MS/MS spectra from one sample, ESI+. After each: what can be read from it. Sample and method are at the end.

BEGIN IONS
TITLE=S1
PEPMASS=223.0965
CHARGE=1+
55.0179 1
93.0699 1
95.0855 1
105.0698 1
106.0731 1
107.0491 5 C7H7O+
107.0854 2
115.0389 3
117.0698 2
119.0854 1
121.0283 1
121.0647 7 C8H9O+
121.1011 2
123.0804 2
131.0491 1
135.0804 7 C9H11O+
135.1168 1
145.0648 3
145.1012 1
149.0597 100 C9H9O2+
149.0960 2
159.1168 2
163.0753 19 C10H11O2+
163.1117 3
165.0911 2
167.0702 1
177.0910 2
177.1273 4
181.0859 7 C10H13O3+
187.1117 2
191.0702 8 C11H11O3+
202.0777 4
205.0859 5 C12H13O3+
205.1223 5
223.0964 19 C12H15O4+ (precursor)
END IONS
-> Composition C12H15O4+; not identified further. Estimated probability 1.00. RT = 5.6 min

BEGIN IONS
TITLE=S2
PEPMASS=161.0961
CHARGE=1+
43.0178 3 C2H3O+
55.0178 1 C3H3O+
55.0542 2 C4H7+
56.9648 1
67.0542 1 C5H7+
69.0335 1 C4H5O+
69.0699 2 C5H9+
78.9498 1
79.0542 2 C6H7+
81.0699 1 C6H9+
88.0215 1
91.0542 7 C7H7+
93.0698 3 C7H9+
95.0855 1
105.0334 2 C7H5O+
105.0698 21 C8H9+
107.0491 1 C7H7O+
107.0854 1
111.0440 1
114.9708 1
115.0542 2 C9H7+
117.0698 5 C9H9+
119.0491 1
119.0855 18 C9H11+
128.0620 2
131.0855 2 C10H11+
133.0648 11 C9H9O+
133.1011 25 C10H13+
137.9868 8
138.0341 1
138.0436 1
138.9860 3
143.0490 2
143.0855 7 C11H11+
146.0726 3 C10H10O+•
161.0961 100 C11H13O+ (precursor)
END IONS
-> Composition C11H13O+; not identified further. Estimated probability 0.99. RT = 5.6 min

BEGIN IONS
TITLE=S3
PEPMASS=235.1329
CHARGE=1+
69.0699 8
81.0699 11 C6H9+
83.0491 13
93.0698 10 C7H9+
95.0491 10 C6H7O+
95.0855 8 C7H11+
105.0698 12 C8H9+
107.0855 12 C8H11+
119.0855 15 C9H11+
121.0647 15 C8H9O+
121.1011 10
123.0804 16
131.0855 8 C10H11+
133.1011 15 C10H13+
135.0804 9 C9H11O+
143.0855 8 C11H11+
147.0804 16 C10H11O+
147.1168 19 C11H15+
151.0753 18 C9H11O2+
157.1011 12 C12H13+
161.0961 22 C11H13O+
161.1324 10 C12H17+
171.1168 14 C13H15+
175.0753 18
175.1117 34 C12H15O+
177.0910 11 C11H13O2+
189.0910 19 C12H13O2+
189.1273 31 C13H17O+
193.1223 13
199.1117 9 C14H15O+
202.0777 23
207.1379 14 C13H19O2+
217.0860 13
217.0969 11
217.1222 41 C14H17O2+
235.1328 100 C14H19O3+ (precursor)
END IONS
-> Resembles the [M+H-H2O]+ spectrum of artemisinin (CC1CCC2C(C)C(=O)OC3OC4(C)CCC1C32OO4, m/z 265.1434); the precursor differs by -CH2O. Ion formula C14H19O3+. The formula is firmer than the structure. RT = 5.6 min

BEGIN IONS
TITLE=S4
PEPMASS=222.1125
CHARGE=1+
56.9648 5
81.0699 5 C6H9+
93.0699 5 C7H9+
105.0698 78 C8H9+
107.0855 6 C8H11+
110.0600 8 C6H8NO+
120.0807 6 C8H10N+
121.0647 6 C8H9O+
122.0964 11 C8H12N+
133.1012 6 C10H13+
134.1045 5
135.0804 6 C9H11O+
135.1168 8 C10H15+
148.0757 100 C9H10NO+
148.1203 5
149.0597 31 C9H9O2+
162.0550 7 C9H8NO2+
162.0914 8 C10H12NO+
162.0995 8
163.0753 7 C10H11O2+
176.1071 10 C11H14NO+
176.1150 10
176.1434 18
177.1276 5
190.0863 11 C11H12NO2+
194.1179 5 C11H16NO2+
194.1257 6
194.1540 6
202.0777 25
204.1020 13 C12H14NO2+
204.1100 8
204.1384 13
204.1747 8
205.1223 5
208.0968 6 C11H14NO3+
222.1125 87 C12H16NO3+ (precursor)
END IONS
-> Ion C12H16NO3+, likely [M+H]+ of C12H15NO3; structure open. Estimated probability 0.94. RT = 5.6 min

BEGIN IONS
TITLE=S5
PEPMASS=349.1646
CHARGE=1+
83.0492 10 C5H7O+
107.0855 10 C8H11+
109.0648 10 C7H9O+
119.0855 10 C9H11+
123.0804 11
145.1012 10 C11H13+
159.1169 10 C12H15+
171.1168 10 C13H15+
173.0961 10 C12H13O+
197.1324 10 C15H17+
199.1117 9 C14H15O+
201.1275 9 C14H17O+
202.0777 19
203.1067 10 C13H15O2+
215.1066 12 C14H15O2+
225.1274 12 C16H17O+
229.1222 18 C15H17O2+
239.1430 10 C17H19O+
243.1015 10 C15H15O3+
243.1379 19 C16H19O2+
257.1172 13 C16H17O3+
257.1536 21 C17H21O2+
267.1380 10 C18H19O2+
271.1329 16 C17H19O3+
275.1277 11 C16H19O4+
285.1122 12 C17H17O4+
285.1486 24 C18H21O3+
289.1434 18 C17H21O4+
303.1228 13 C17H19O5+
303.1592 30 C18H23O4+
313.1435 16 C19H21O4+
313.1800 10
331.1183 14
331.1542 46 C19H23O5+
331.1904 13
349.1635 100 C19H25O6+ (precursor)
END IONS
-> Composition C19H25O6+; not identified further. Estimated probability 1.00. RT = 5.7 min

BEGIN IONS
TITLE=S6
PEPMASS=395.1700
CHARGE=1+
83.0491 20 C5H7O+
93.0698 17 C7H9+
95.0855 16 C7H11+
97.0647 15 C6H9O+
107.0854 19 C8H11+
109.0648 17 C7H9O+
119.0854 17 C9H11+
121.1012 18
123.0803 21
159.1168 15 C12H15+
161.0960 17 C11H13O+
189.0910 17 C12H13O2+
202.0777 79
203.1066 19 C13H15O2+
211.1120 16 C15H15O+
229.1222 22 C15H17O2+
243.1378 19 C16H19O2+
245.1170 14 C15H17O3+
253.1225 18 C17H17O2+
257.1171 24 C16H17O3+
271.1329 31 C17H19O3+
275.1277 16 C16H19O4+
285.1486 25 C18H21O3+
289.1435 29 C17H21O4+
299.1279 24 C18H19O4+
303.1590 20 C18H23O4+
313.1434 31 C19H21O4+
317.1385 31 C18H21O5+
331.1541 48 C19H23O5+
335.1491 20 C18H23O6+
341.1388 15 C20H21O5+
349.1646 29 C19H25O6+
359.1491 37 C20H23O6+
377.1596 52 C20H25O7+
377.1961 18
395.1691 100 C20H27O8+ (precursor)
END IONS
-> Ion C20H27O8+, likely [M+H]+ of C20H26O8; structure open. Estimated probability 0.93. RT = 5.7 min

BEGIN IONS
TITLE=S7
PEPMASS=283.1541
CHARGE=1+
95.0855 26 C7H11+
97.0648 29 C6H9O+
99.0440 82 C5H7O2+
101.0597 29 C5H9O2+
107.0855 37 C8H11+
109.0647 38 C7H9O+
109.1011 23 C8H13+
113.0597 25 C6H9O2+
121.1011 26
123.0804 50
125.0596 23 C7H9O2+
137.0961 34
139.0753 56 C8H11O2+
149.0961 30 C10H13O+
159.1168 24 C12H15+
163.0754 22 C10H11O2+
167.1066 24 C10H15O2+
177.0910 26 C11H13O2+
179.1067 22 C11H15O2+
183.1016 24 C10H15O3+
187.1117 25 C13H15O+
191.1066 21 C12H15O2+
202.0777 36
205.0859 23 C12H13O3+
205.1222 69 C13H17O2+
219.1378 34 C14H19O2+
223.1328 80 C13H19O3+
233.1171 38 C14H17O3+
237.1121 22 C13H17O4+
237.1484 28 C14H21O3+
247.0263 24
247.1328 57 C15H19O3+
251.1278 58 C14H19O4+
261.0420 40
265.1434 100 C15H21O4+
283.1536 54 C15H23O5+ (precursor)
END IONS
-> Composition C15H23O5+; not identified further. Estimated probability 1.00. RT = 5.7 min

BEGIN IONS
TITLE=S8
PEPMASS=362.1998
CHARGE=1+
74.0059 1
81.0699 1
93.0699 1
97.0648 1
100.0392 4 C4H6NO2+
105.0699 1
107.0855 1
109.0647 1
110.0600 11 C6H8NO+
111.0440 1
118.0498 9 C4H8NO3+
119.0855 2
127.0388 1
128.0706 3
129.0545 1
133.1012 1
146.0812 2
161.1325 1
170.1539 2
192.0689 9 C7H14NO3S+
202.0777 7
203.0806 1
205.1222 2
210.0794 6 C7H16NO4S+
238.1802 1
241.0991 1
243.1146 1
262.1802 2
280.1907 9 C16H26NO3+
298.2013 100 C16H28NO4+
299.2049 2
330.1445 1
344.1492 1
344.1889 6 C17H30NO4S+
345.1701 1
362.1995 21 C17H32NO5S+ (precursor)
END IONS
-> C17H32NO5S+ fits the precursor and fragments; [M+H]+ of C17H31NO5S. Structure not assigned. RT = 5.7 min

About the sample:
MS platform: Orbitrap Exploris 120
Preparation in this study: Positive mode LC-MS/MS on an Orbitrap Exploris 120, data-dependent MS2 acquisition.
Material: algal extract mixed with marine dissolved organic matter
Method: positive mode, MS2, Orbitrap Exploris 120
Data set: DOM Interlab LCMS Study - Lab 19
